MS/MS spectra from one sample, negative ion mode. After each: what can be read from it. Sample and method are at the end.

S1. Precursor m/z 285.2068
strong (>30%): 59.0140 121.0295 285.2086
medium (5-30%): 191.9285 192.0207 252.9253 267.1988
Composition C16H29O4-; not identified further. Retention 1181 s. CE 30.
Peak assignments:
- 59.0140 C2H3O2-
- 121.0295 C7H5O2-
- 285.2086 precursor

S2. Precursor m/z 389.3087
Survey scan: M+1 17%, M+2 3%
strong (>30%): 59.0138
C22H45O3S- fits the precursor and fragments; [M-H]- of C22H46O3S. Structure not assigned. Retention 1182 s. CE 30.
Peak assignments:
- 59.0138 C2H3O2-

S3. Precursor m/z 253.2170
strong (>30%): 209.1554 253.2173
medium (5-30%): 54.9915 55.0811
Composition C16H29O2-; not identified further. Retention 1182 s. CE 30.
Peak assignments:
- 209.1554 C13H21O2- (loss of C3H8)
- 253.2173 precursor

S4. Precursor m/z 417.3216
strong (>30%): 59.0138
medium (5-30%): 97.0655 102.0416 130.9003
Composition C23H45O6-; not identified further. Retention 1182 s. CE 30.
Peak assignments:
- 59.0138 C2H3O2-
- 97.0655 C6H9O-

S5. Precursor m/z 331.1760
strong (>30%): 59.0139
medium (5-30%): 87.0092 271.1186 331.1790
Composition C16H27O7-; not identified further. Retention 1183 s. CE 30.
Peak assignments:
- 59.0139 C2H3O2-
- 87.0092 C3H3O3-
- 271.1186 C13H19O6- (loss of C3H8O)
- 331.1790 precursor

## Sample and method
Sample origin: Caenorhabditis elegans
MS platform: Thermo Orbitrap ID-X Tribrid
Preparation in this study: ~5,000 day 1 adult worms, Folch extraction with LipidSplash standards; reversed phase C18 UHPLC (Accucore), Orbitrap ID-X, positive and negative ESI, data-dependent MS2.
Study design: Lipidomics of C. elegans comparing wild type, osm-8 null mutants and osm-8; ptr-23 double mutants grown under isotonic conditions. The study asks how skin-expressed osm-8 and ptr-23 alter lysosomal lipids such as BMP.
Sample metadata: method: negative mode lipidomics, C18; genotype: wild type; time: day 1 adult; material: whole worms (day 1 adults); medium: NGM plates with OP50, 51 mM NaCl
Project: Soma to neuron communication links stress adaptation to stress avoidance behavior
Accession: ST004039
